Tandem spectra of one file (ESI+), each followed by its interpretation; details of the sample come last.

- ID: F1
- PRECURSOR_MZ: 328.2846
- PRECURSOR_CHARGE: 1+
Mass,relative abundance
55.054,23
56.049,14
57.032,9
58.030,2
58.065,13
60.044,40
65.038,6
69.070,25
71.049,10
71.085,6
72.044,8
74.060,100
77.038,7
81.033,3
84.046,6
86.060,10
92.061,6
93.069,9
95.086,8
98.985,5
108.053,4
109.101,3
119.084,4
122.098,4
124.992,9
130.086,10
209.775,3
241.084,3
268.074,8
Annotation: The ion is C19H38NO3+. Eluted at 8.6 min.
Peak formulas, by exact mass: 55.054 C4H7+; 56.049 C3H6N+; 58.065 C3H8N+; 60.044 C2H6NO+; 65.038 C5H5+; 69.070 C5H9+; 71.049 C4H7O+; 71.085 C5H11+; 72.044 C3H6NO+; 74.060 C3H8NO+; 77.038 C6H5+; 86.060 C4H8NO+; 95.086 C7H11+; 130.086 C6H12NO2+

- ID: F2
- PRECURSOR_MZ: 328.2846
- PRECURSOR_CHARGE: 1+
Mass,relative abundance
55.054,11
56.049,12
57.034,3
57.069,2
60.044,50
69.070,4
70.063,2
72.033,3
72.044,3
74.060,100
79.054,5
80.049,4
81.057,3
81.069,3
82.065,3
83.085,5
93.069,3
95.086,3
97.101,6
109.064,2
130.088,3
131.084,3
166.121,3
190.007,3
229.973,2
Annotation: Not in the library, but it fragments like 3-hydroxyhexadecanoyl serine (CCCCCCCCCCCCCC(O)CC(=O)NC(CO)C(=O)O) offset by -31.9898 = -O2. Formula C19H37NO3, [M+H]+. Reads as two oxygens fewer. The scaffold is a hypothesis. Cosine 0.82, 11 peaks. Eluted at 8.6 min.
Peak formulas, by exact mass: 55.054 C4H7+; 56.049 C3H6N+; 57.069 C4H9+; 60.044 C2H6NO+; 69.070 C5H9+; 74.060 C3H8NO+; 81.069 C6H9+; 83.085 C6H11+; 95.086 C7H11+; 97.101 C7H13+

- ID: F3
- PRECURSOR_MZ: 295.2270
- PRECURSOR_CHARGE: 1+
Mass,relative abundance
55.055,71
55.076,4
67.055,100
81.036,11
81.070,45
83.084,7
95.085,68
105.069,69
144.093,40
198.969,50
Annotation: Ion C18H31O3+, likely [M+H]+ of C18H30O3; structure open. Eluted at 8.5 min.
Peak formulas, by exact mass: 55.055 C4H7+; 67.055 C5H7+; 81.070 C6H9+; 95.085 C7H11+; 105.069 C8H9+; 144.093 C11H12+•

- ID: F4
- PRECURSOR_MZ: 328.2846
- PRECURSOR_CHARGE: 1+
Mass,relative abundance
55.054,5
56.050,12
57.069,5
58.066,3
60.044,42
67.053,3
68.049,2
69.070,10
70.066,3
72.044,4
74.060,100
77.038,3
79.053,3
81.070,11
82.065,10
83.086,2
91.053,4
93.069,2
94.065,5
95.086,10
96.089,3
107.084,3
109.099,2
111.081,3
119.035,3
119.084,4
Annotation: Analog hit: 3-hydroxyhexadecanoyl serine | CCCCCCCCCCCCCC(O)CC(=O)NC(CO)C(=O)O | [M+H]+ | delta -31.9898 | -O2. So [M+H]+ of C19H37NO3. The formula is firmer than the structure. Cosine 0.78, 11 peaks. Eluted at 8.5 min.
Peak formulas, by exact mass: 55.054 C4H7+; 56.050 C3H6N+; 60.044 C2H6NO+; 67.053 C5H7+; 69.070 C5H9+; 74.060 C3H8NO+; 81.070 C6H9+; 83.086 C6H11+; 93.069 C7H9+; 95.086 C7H11+

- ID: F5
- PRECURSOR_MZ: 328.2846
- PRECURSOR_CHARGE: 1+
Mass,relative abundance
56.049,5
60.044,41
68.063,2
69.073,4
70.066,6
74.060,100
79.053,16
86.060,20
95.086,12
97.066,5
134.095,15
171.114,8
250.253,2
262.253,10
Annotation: The ion is C19H38NO3+. Eluted at 8.5 min.
Peak formulas, by exact mass: 56.049 C3H6N+; 60.044 C2H6NO+; 70.066 C4H8N+; 74.060 C3H8NO+; 86.060 C4H8NO+; 95.086 C7H11+; 262.253 C18H32N+

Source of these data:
Sample origin: Austrobuxus carunculatus
Preparation in this study: Fruit extracted with ethyl acetate; Agilent 6540 Q-TOF LC-MS/MS, DDA, positive ionisation.
Run details: extract: ethyl acetate; method: Agilent 6540 Q-TOF, DDA, positive mode; material: fruit
Project: Austrobuxus carunculatus submission
MassIVE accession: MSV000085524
